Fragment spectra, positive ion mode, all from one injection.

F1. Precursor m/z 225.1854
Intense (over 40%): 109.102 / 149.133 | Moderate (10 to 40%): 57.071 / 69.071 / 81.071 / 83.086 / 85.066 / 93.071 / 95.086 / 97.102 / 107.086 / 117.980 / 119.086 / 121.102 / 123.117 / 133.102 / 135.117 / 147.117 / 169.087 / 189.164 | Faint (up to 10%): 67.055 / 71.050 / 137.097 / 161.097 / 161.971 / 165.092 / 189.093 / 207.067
Ion formula C14H25O2+; adduct and structure open. (p = 1.00). It comes off at 17.3 min.
Assigned peaks: 57.071: C4H9+ | 67.055: C5H7+ | 69.071: C5H9+ | 71.050: C4H7O+ | 81.071: C6H9+ | 83.086: C6H11+ | 85.066: C5H9O+ | 93.071: C7H9+ | 95.086: C7H11+ | 97.102: C7H13+ | 107.086: C8H11+ | 109.102: C8H13+ | 119.086: C9H11+ | 121.102: C9H13+ | 123.117: C9H15+ | 135.117: C10H15+ (loss of C4H10O2) | 137.097: C9H13O+ (loss of C5H12O) | 147.117: C11H15+ (loss of C3H10O2) | 149.133: C11H17+ (loss of C3H8O2) | 189.164: C14H21+ (loss of 2 H2O)

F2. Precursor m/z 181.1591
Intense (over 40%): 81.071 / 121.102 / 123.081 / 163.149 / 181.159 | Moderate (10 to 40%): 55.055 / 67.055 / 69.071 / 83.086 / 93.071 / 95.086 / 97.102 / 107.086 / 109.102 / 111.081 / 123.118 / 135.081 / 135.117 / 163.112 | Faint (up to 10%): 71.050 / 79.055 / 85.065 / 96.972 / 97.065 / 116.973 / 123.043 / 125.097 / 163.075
Ion formula C12H21O+; adduct and structure open. (p = 1.00). It comes off at 17.3 min.
Assigned peaks: 55.055: C4H7+ | 67.055: C5H7+ | 69.071: C5H9+ | 71.050: C4H7O+ | 79.055: C6H7+ | 81.071: C6H9+ | 83.086: C6H11+ (loss of C6H10O) | 85.065: C5H9O+ (loss of C7H12) | 93.071: C7H9+ (loss of C5H12O) | 95.086: C7H11+ (loss of C5H10O) | 97.065: C6H9O+ (loss of C6H12) | 97.102: C7H13+ (loss of C5H8O) | 107.086: C8H11+ (loss of C4H10O) | 109.102: C8H13+ (loss of C4H8O) | 111.081: C7H11O+ (loss of C5H10) | 121.102: C9H13+ (loss of C3H8O) | 123.081: C8H11O+ (loss of C4H10) | 123.118: C9H15+ (loss of C3H6O) | 125.097: C8H13O+ (loss of C4H8) | 135.117: C10H15+ (loss of C2H6O) | 163.149: C12H19+ (loss of H2O) | 181.159: C12H21O+ precursor

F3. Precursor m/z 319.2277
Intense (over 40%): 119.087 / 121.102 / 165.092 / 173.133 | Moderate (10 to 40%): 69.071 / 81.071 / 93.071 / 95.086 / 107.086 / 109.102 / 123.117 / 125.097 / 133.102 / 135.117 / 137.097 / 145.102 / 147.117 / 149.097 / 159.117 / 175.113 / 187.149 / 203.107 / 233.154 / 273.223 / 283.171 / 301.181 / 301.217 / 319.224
Ion formula C20H31O3+; adduct and structure open. (p = 1.00). It comes off at 17.3 min.
Assigned peaks: 69.071: C5H9+ | 81.071: C6H9+ | 93.071: C7H9+ | 95.086: C7H11+ | 107.086: C8H11+ | 109.102: C8H13+ | 119.087: C9H11+ | 121.102: C9H13+ | 123.117: C9H15+ | 125.097: C8H13O+ | 133.102: C10H13+ | 135.117: C10H15+ | 137.097: C9H13O+ | 145.102: C11H13+ | 147.117: C11H15+ | 149.097: C10H13O+ | 159.117: C12H15+ | 165.092: C10H13O2+ | 173.133: C13H17+ | 175.113: C12H15O+ | 187.149: C14H19+ | 203.107: C13H15O2+ | 233.154: C15H21O2+ (loss of C5H10O) | 273.223: C19H29O+ (loss of CH2O2) | 301.217: C20H29O2+ (loss of H2O)
Structure candidates, most likely first: Steviol, C=C1CC23CCC4C(C)(C(=O)O)CCCC4(C)C2CCC1(O)C3 as [M+H]+ 0.17 | Isosteviol, CC12CCC3C(CCC4C(C)(C(=O)O)CCCC34C)(CC1=O)C2 as [M+H]+ 0.04 | C=C1CCC2C(C)(C(=O)O)CCCC2(C)C1CCC(=CCO)CO as [M+H-H2O]+ 0.03 | none of these 0.76

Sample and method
Sample origin: Mus musculus
Mass spectrometer: Q-Exactive
Study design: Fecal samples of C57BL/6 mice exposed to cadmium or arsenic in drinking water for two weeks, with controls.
Medium: drinking water
Material: feces
Time: 2 weeks exposure
Method: nanoLC Q-Exactive positive DDA
Strain: C57BL/6
Dataset: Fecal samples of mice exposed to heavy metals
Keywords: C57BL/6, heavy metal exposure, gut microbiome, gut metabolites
